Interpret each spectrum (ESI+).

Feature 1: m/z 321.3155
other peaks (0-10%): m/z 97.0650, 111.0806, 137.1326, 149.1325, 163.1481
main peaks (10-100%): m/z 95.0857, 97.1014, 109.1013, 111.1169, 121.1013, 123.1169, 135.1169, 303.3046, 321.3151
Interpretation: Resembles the [M+H-H2O]+ spectrum of Lactobacillic acid (CCCCCCC1CC1CCCCCCCCCC(=O)O, m/z 279.2682); the precursor differs by +C3H6. That gives C22H41O+. Eluted at 34.4 min.
Peak formulas, by exact mass: 95.0857 C7H11+; 97.0650 C6H9O+; 97.1014 C7H13+; 109.1013 C8H13+; 111.0806 C7H11O+; 111.1169 C8H15+; 121.1013 C9H13+; 123.1169 C9H15+; 135.1169 C10H15+; 137.1326 C10H17+; 149.1325 C11H17+; 163.1481 C12H19+; 303.3046 C22H39+; 321.3151 C22H41O+ (precursor)

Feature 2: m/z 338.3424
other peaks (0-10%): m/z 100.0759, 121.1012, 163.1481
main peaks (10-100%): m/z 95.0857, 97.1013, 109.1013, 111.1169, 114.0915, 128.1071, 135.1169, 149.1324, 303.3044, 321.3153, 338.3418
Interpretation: Likely formula C22H43NO ([M+H]+, ion C22H44NO+). Likely class: Fatty Acyls. Estimated probability 0.97. Eluted at 35.3 min.
Peak formulas, by exact mass: 95.0857 C7H11+; 97.1013 C7H13+; 100.0759 C5H10NO+; 109.1013 C8H13+; 111.1169 C8H15+; 114.0915 C6H12NO+; 121.1012 C9H13+; 128.1071 C7H14NO+; 135.1169 C10H15+; 149.1324 C11H17+; 163.1481 C12H19+; 303.3044 C22H39+; 321.3153 C22H41O+; 338.3418 C22H44NO+ (precursor)

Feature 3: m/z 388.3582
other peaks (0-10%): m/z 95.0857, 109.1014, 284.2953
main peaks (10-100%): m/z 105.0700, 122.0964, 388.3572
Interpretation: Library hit: CCCCCCCCCCCCCCCCCC(=O)NCCc1ccccc1; C26H45NO; [M+H]+. Chain isomers are possible. Eluted at 36.1 min.
Peak formulas, by exact mass: 95.0857 C7H11+; 105.0700 C8H9+; 109.1014 C8H13+; 122.0964 C8H12N+; 284.2953 C18H38NO+; 388.3572 C26H46NO+ (precursor)

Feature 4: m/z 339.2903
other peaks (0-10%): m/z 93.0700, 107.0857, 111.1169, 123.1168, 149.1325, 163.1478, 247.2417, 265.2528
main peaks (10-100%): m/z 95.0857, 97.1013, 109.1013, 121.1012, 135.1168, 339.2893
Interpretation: Ion formula C21H39O3+; adduct and structure open. Estimated probability 1.00. Eluted at 36.4 min.
Peak formulas, by exact mass: 93.0700 C7H9+; 95.0857 C7H11+; 97.1013 C7H13+; 107.0857 C8H11+; 109.1013 C8H13+; 111.1169 C8H15+; 121.1012 C9H13+; 123.1168 C9H15+; 135.1168 C10H15+; 149.1325 C11H17+; 163.1478 C12H19+; 247.2417 C18H31+; 265.2528 C18H33O+; 339.2893 C21H39O3+ (precursor)

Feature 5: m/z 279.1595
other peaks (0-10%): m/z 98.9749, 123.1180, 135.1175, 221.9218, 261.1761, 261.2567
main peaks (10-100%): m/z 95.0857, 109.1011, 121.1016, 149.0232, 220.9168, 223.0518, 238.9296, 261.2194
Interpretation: Likely formula C16H22O4 ([M+H]+, ion C16H23O4+). Likely class: Benzene and substituted derivatives. Estimated probability 0.97. Eluted at 37.7 min.
Peak formulas, by exact mass: 95.0857 C7H11+; 109.1011 C8H13+; 121.1016 C9H13+; 135.1175 C10H15+; 149.0232 C8H5O3+
Candidates for C16H22O4 [M+H]+, with the chance of each: Dibutyl phthalate, CCCCOC(=O)c1ccccc1C(=O)OCCCC 30%; Diisobutyl phthalate, CC(C)COC(=O)c1ccccc1C(=O)OCC(C)C 5%; Octyl hydrogen phthalate, CCCCCCCCOC(=O)c1ccccc1C(=O)O 3%; none of these 62%

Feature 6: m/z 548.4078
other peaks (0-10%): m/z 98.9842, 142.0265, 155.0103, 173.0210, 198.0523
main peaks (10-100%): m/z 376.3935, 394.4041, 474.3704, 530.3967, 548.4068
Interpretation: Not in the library, but it fragments like LPE O-18:2 offset by +84.0939 = +C6H12. So [M+H]+ of C29H58NO6P. Probably C6H12 more (longer chain); the site is not known. The scaffold is a hypothesis. Eluted at 38.3 min.
Peak formulas, by exact mass: 98.9842 H4O4P+; 142.0265 C2H9NO4P+; 155.0103 C3H8O5P+; 173.0210 C3H10O6P+; 376.3935 C26H50N+; 394.4041 C26H52NO+; 474.3704 C26H53NO4P+; 530.3967 C29H57NO5P+; 548.4068 C29H59NO6P+ (precursor)

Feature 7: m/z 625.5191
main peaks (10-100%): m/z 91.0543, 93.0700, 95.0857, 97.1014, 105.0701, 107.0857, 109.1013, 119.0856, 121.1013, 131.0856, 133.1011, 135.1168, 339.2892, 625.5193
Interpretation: Likely formula C41H70O5 ([M+H-H2O]+, ion C41H69O4+). Likely class: Glycerolipids. Estimated probability 0.98. Eluted at 39.7 min.
Peak formulas, by exact mass: 91.0543 C7H7+; 93.0700 C7H9+; 95.0857 C7H11+; 97.1014 C7H13+; 105.0701 C8H9+; 107.0857 C8H11+; 109.1013 C8H13+; 119.0856 C9H11+; 121.1013 C9H13+; 131.0856 C10H11+; 133.1011 C10H13+; 135.1168 C10H15+; 339.2892 C21H39O3+; 625.5193 C41H69O4+ (precursor)

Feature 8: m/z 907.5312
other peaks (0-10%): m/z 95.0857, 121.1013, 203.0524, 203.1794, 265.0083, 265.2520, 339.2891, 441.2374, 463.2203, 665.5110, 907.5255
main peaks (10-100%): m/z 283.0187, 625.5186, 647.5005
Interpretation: Likely formula C47H81O13P ([M+Na]+, ion C47H81NaO13P+). Likely class: Glycerophospholipids. Estimated probability 0.98. Eluted at 39.8 min.
Peak formulas, by exact mass: 265.0083 C6H11NaO8P+; 283.0187 C6H13NaO9P+; 339.2891 C21H39O3+; 907.5255 C47H81NaO13P+ (precursor)

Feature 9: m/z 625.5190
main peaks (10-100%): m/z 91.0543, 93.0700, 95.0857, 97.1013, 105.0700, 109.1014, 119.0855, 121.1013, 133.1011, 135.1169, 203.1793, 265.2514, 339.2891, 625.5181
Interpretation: Likely formula C41H70O5 ([M+H-H2O]+, ion C41H69O4+). Likely class: Glycerolipids. Estimated probability 0.98. Eluted at 40.7 min.
Peak formulas, by exact mass: 91.0543 C7H7+; 93.0700 C7H9+; 95.0857 C7H11+; 97.1013 C7H13+; 105.0700 C8H9+; 109.1014 C8H13+; 119.0855 C9H11+; 121.1013 C9H13+; 133.1011 C10H13+; 135.1169 C10H15+; 203.1793 C15H23+; 265.2514 C18H33O+; 339.2891 C21H39O3+; 625.5181 C41H69O4+ (precursor)

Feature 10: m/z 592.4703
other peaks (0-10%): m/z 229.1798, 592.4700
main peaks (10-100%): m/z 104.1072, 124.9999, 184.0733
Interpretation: Lipid LPC O-24:1 (C32H66NO6P, [M+H]+); chains and positions are not fixed. Estimated probability 0.94. Eluted at 40.9 min.
Peak formulas, by exact mass: 104.1072 C5H14NO+; 124.9999 C2H6O4P+; 184.0733 C5H15NO4P+; 592.4700 C32H67NO6P+ (precursor)

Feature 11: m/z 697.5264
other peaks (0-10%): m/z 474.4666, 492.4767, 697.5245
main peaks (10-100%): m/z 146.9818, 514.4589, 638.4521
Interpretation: Lipid SM 32:1;O2 (C37H75N2O6P, [M+Na]+); chains and positions are not fixed. Estimated probability 0.97. Eluted at 41.2 min.
Peak formulas, by exact mass: 146.9818 C2H5NaO4P+; 514.4589 C32H61NNaO2+; 638.4521 C34H66NNaO6P+; 697.5245 C37H75N2NaO6P+ (precursor)

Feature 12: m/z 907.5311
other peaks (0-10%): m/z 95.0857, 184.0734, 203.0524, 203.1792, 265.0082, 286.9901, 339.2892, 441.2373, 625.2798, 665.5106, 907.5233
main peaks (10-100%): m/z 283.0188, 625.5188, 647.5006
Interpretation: Likely formula C47H81O13P ([M+Na]+, ion C47H81NaO13P+). Likely class: Glycerophospholipids. Estimated probability 0.98. Eluted at 41.5 min.
Peak formulas, by exact mass: 265.0082 C6H11NaO8P+; 283.0188 C6H13NaO9P+; 339.2892 C21H39O3+; 907.5233 C47H81NaO13P+ (precursor)

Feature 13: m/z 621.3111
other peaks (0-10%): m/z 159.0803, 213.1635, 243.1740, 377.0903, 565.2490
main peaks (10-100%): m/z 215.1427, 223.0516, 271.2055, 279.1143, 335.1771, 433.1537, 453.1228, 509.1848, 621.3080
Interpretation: Likely formula C33H50O7P2 ([M+H]+, ion C33H51O7P2+). Likely class: Benzene and substituted derivatives. Estimated probability 0.96. Eluted at 41.7 min.
Peak formulas, by exact mass: 159.0803 C11H11O+; 213.1635 C16H21+; 215.1427 C15H19O+; 223.0516 C11H12O3P+; 243.1740 C17H23O+; 271.2055 C19H27O+; 279.1143 C15H20O3P+; 335.1771 C19H28O3P+; 377.0903 C15H23O7P2+; 433.1537 C19H31O7P2+; 453.1228 C21H27O7P2+; 509.1848 C25H35O7P2+; 565.2490 C29H43O7P2+; 621.3080 C33H51O7P2+ (precursor)
Candidates for C33H50O7P2 [M+H]+, with the chance of each: CC(C)(C)c1ccc(OP2OCC3(CO2)COP(=O)(Oc2ccc(C(C)(C)C)cc2C(C)(C)C)OC3)c(C(C)(C)C)c1 30%; CC(C)(C)c1ccc(OP2(=O)OCC3(CO2)COP(=O)(c2ccc(C(C)(C)C)cc2C(C)(C)C)OC3)c(C(C)(C)C)c1 (in silico) 4%; none of these 66%

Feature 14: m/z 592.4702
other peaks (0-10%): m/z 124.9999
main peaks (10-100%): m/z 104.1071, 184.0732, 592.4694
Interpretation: Lipid LPC O-24:1 (C32H66NO6P, [M+H]+); chains and positions are not fixed. Estimated probability 0.94. Eluted at 42.0 min.
Peak formulas, by exact mass: 104.1071 C5H14NO+; 184.0732 C5H15NO4P+; 592.4694 C32H67NO6P+ (precursor)

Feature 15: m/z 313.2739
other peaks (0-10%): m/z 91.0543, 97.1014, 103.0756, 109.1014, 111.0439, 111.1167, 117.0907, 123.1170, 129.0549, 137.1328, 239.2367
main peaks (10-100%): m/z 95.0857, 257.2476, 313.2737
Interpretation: Ion formula C19H37O3+; adduct and structure open. Likely class: Glycerolipids. Estimated probability 1.00. Eluted at 42.1 min.
Peak formulas, by exact mass: 91.0543 C7H7+; 95.0857 C7H11+; 97.1014 C7H13+; 103.0756 C5H11O2+; 109.1014 C8H13+; 111.0439 C6H7O2+; 111.1167 C8H15+; 117.0907 C6H13O2+; 123.1170 C9H15+; 129.0549 C6H9O3+; 137.1328 C10H17+; 239.2367 C16H31O+; 257.2476 C16H33O2+; 313.2737 C19H37O3+ (precursor)

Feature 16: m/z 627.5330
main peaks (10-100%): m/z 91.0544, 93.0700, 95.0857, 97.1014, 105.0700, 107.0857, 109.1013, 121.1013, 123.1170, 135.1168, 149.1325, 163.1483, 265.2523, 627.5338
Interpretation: Likely formula C41H72O5 ([M+H-H2O]+, ion C41H71O4+). Estimated probability 0.99. Eluted at 42.5 min.
Peak formulas, by exact mass: 91.0544 C7H7+; 93.0700 C7H9+; 95.0857 C7H11+; 97.1014 C7H13+; 105.0700 C8H9+; 107.0857 C8H11+; 109.1013 C8H13+; 121.1013 C9H13+; 123.1170 C9H15+; 135.1168 C10H15+; 149.1325 C11H17+; 163.1483 C12H19+; 265.2523 C18H33O+; 627.5338 C41H71O4+ (precursor)

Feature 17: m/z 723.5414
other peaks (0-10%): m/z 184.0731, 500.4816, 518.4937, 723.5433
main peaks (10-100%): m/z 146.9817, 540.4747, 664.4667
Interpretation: Lipid SM 34:2;O2 (C39H77N2O6P, [M+Na]+); chains and positions are not fixed. Estimated probability 0.98. Eluted at 42.7 min.
Peak formulas, by exact mass: 146.9817 C2H5NaO4P+; 540.4747 C34H63NNaO2+; 664.4667 C36H68NNaO6P+; 723.5433 C39H77N2NaO6P+ (precursor)

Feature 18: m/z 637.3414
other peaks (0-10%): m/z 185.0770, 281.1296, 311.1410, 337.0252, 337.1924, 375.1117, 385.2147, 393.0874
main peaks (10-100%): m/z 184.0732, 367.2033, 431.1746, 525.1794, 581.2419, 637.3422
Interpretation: Unassigned. Eluted at 43.4 min.

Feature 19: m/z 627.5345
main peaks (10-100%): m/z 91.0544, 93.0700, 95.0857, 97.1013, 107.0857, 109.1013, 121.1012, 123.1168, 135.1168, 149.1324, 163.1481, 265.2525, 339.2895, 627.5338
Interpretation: Likely formula C41H72O5 ([M+H-H2O]+, ion C41H71O4+). Estimated probability 0.99. Eluted at 43.6 min.
Peak formulas, by exact mass: 91.0544 C7H7+; 93.0700 C7H9+; 95.0857 C7H11+; 97.1013 C7H13+; 107.0857 C8H11+; 109.1013 C8H13+; 121.1012 C9H13+; 123.1168 C9H15+; 135.1168 C10H15+; 149.1324 C11H17+; 163.1481 C12H19+; 265.2525 C18H33O+; 339.2895 C21H39O3+; 627.5338 C41H71O4+ (precursor)

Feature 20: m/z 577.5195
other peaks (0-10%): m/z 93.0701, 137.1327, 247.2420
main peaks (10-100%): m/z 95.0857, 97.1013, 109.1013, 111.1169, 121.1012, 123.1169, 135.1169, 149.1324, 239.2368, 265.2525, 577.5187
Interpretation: Ion formula C37H69O4+; adduct and structure open. Likely class: Glycerolipids. Estimated probability 1.00. Eluted at 45.2 min.
Peak formulas, by exact mass: 93.0701 C7H9+; 95.0857 C7H11+; 97.1013 C7H13+; 109.1013 C8H13+; 111.1169 C8H15+; 121.1012 C9H13+; 123.1169 C9H15+; 135.1169 C10H15+; 137.1327 C10H17+; 149.1324 C11H17+; 239.2368 C16H31O+; 247.2420 C18H31+; 265.2525 C18H33O+; 577.5187 C37H69O4+ (precursor)

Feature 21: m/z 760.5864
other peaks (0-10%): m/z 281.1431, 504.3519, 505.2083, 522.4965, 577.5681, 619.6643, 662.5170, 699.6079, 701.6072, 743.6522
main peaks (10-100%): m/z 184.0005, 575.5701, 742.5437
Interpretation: Ion formula C42H83NO8P+; adduct and structure open. Likely class: Glycerophospholipids. Estimated probability 0.97. Eluted at 45.9 min.
Peak formulas, by exact mass: 184.0005 C3H7NO6P+

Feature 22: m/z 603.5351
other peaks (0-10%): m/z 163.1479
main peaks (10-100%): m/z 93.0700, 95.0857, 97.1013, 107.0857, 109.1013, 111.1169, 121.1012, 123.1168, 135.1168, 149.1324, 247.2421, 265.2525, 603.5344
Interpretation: Likely formula C39H72O5 ([M+H-H2O]+, ion C39H71O4+). Likely class: Glycerolipids. Estimated probability 0.96. Eluted at 46.0 min.
Peak formulas, by exact mass: 93.0700 C7H9+; 95.0857 C7H11+; 97.1013 C7H13+; 107.0857 C8H11+; 109.1013 C8H13+; 111.1169 C8H15+; 121.1012 C9H13+; 123.1168 C9H15+; 135.1168 C10H15+; 149.1324 C11H17+; 163.1479 C12H19+; 247.2421 C18H31+; 265.2525 C18H33O+; 603.5344 C39H71O4+ (precursor)

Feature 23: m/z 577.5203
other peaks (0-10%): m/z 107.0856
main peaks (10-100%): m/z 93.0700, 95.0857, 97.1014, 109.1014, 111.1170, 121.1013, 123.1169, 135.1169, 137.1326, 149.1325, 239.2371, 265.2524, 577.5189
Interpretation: Ion formula C37H69O4+; adduct and structure open. Likely class: Glycerolipids. Estimated probability 1.00. Eluted at 47.4 min.
Peak formulas, by exact mass: 93.0700 C7H9+; 95.0857 C7H11+; 97.1014 C7H13+; 107.0856 C8H11+; 109.1014 C8H13+; 111.1170 C8H15+; 121.1013 C9H13+; 123.1169 C9H15+; 135.1169 C10H15+; 137.1326 C10H17+; 149.1325 C11H17+; 239.2371 C16H31O+; 265.2524 C18H33O+; 577.5189 C37H69O4+ (precursor)

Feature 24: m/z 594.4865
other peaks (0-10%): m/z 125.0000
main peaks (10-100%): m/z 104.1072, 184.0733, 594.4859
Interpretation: Ion formula C32H69NO6P+; adduct and structure open. Likely class: Glycerophospholipids. Estimated probability 1.00. Eluted at 47.9 min.
Peak formulas, by exact mass: 104.1072 C5H14NO+; 184.0733 C5H15NO4P+; 594.4859 C32H69NO6P+ (precursor)

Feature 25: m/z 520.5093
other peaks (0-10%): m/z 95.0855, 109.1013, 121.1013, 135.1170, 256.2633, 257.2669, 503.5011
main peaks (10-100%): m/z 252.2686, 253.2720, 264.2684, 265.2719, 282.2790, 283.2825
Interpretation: Fragments are those of a ceramide. Mass fits Cer 18:1;O2/16:0, C34H67NO3, as [M+H-H2O]+. Eluted at 47.9 min.
Peak formulas, by exact mass: 252.2686 C17H34N+; 264.2684 C18H34N+; 282.2790 C18H36NO+

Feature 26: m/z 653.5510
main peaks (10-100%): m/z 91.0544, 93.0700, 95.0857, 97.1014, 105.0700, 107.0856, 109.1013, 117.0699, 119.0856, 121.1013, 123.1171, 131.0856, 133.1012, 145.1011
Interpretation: Ion formula C43H73O4+; adduct and structure open. Estimated probability 0.98. Eluted at 48.7 min.
Peak formulas, by exact mass: 91.0544 C7H7+; 93.0700 C7H9+; 95.0857 C7H11+; 97.1014 C7H13+; 105.0700 C8H9+; 107.0856 C8H11+; 109.1013 C8H13+; 117.0699 C9H9+; 119.0856 C9H11+; 121.1013 C9H13+; 123.1171 C9H15+; 131.0856 C10H11+; 133.1012 C10H13+; 145.1011 C11H13+

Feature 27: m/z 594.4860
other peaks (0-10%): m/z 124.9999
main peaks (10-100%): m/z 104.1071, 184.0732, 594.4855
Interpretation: Ion formula C32H69NO6P+; adduct and structure open. Likely class: Glycerophospholipids. Estimated probability 1.00. Eluted at 48.9 min.
Peak formulas, by exact mass: 104.1071 C5H14NO+; 184.0732 C5H15NO4P+; 594.4855 C32H69NO6P+ (precursor)

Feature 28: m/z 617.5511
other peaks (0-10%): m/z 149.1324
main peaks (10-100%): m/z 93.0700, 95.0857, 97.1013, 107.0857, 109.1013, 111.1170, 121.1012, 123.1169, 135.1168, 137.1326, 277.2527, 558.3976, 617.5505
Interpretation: Ion formula C40H73O4+; adduct and structure open. Likely class: Glycerolipids. Estimated probability 0.94. Eluted at 49.0 min.
Peak formulas, by exact mass: 93.0700 C7H9+; 95.0857 C7H11+; 97.1013 C7H13+; 107.0857 C8H11+; 109.1013 C8H13+; 111.1170 C8H15+; 121.1012 C9H13+; 123.1169 C9H15+; 135.1168 C10H15+; 137.1326 C10H17+; 149.1324 C11H17+; 277.2527 C19H33O+; 617.5505 C40H73O4+ (precursor)

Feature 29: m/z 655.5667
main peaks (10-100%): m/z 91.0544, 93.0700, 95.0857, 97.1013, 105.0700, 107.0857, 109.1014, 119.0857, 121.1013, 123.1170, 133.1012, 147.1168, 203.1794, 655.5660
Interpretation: Likely formula C43H76O5 ([M+H-H2O]+, ion C43H75O4+). Likely class: Glycerolipids. Estimated probability 0.97. Eluted at 49.7 min.
Peak formulas, by exact mass: 91.0544 C7H7+; 93.0700 C7H9+; 95.0857 C7H11+; 97.1013 C7H13+; 105.0700 C8H9+; 107.0857 C8H11+; 109.1014 C8H13+; 119.0857 C9H11+; 121.1013 C9H13+; 123.1170 C9H15+; 133.1012 C10H13+; 147.1168 C11H15+; 203.1794 C15H23+; 655.5660 C43H75O4+ (precursor)

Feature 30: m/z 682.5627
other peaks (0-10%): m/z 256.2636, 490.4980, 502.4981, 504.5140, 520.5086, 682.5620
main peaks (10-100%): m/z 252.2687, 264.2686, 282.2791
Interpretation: Likely formula C40H77NO8 ([M+H-H2O]+, ion C40H76NO7+). Likely class: Sphingolipids. Estimated probability 0.99. Eluted at 49.9 min.
Peak formulas, by exact mass: 252.2687 C17H34N+; 264.2686 C18H34N+; 282.2791 C18H36NO+; 682.5620 C40H76NO7+ (precursor)

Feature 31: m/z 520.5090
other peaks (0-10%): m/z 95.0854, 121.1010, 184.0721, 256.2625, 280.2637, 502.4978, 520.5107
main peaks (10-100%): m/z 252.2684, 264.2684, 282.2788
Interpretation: Fragments are those of a ceramide. Mass fits Cer 18:1;O2/16:0, C34H67NO3, as [M+H-H2O]+. Eluted at 49.9 min.
Peak formulas, by exact mass: 252.2684 C17H34N+; 264.2684 C18H34N+; 282.2788 C18H36NO+; 502.4978 C34H64NO+; 520.5107 C34H66NO2+ (precursor)

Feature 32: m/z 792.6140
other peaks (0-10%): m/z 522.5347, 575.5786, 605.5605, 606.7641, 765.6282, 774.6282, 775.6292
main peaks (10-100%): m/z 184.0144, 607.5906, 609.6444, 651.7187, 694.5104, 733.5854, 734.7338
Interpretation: No confident match or formula. Eluted at 50.1 min.

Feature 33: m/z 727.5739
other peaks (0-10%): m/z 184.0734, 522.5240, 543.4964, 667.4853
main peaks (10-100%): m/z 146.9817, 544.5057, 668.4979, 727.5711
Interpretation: Likely formula C39H81N2O6P ([M+Na]+, ion C39H81N2NaO6P+). Likely class: Sphingolipids. Estimated probability 0.94. Eluted at 50.5 min.
Peak formulas, by exact mass: 146.9817 C2H5NaO4P+; 544.5057 C34H67NNaO2+; 668.4979 C36H72NNaO6P+; 727.5711 C39H81N2NaO6P+ (precursor)

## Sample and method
Organism or sample type: Homo sapiens
MS platform: LTQ Orbitrap Velos
Run details: material: cultured lung cells, lipid extract; extract: MPLEx chloroform/methanol, organic phase (lipids); time: 12 h; method: lipidomics LC-MS/MS, positive mode, C18 column, LTQ Orbitrap Velos; strain: Calu-3; treatment: mock infection
Dataset: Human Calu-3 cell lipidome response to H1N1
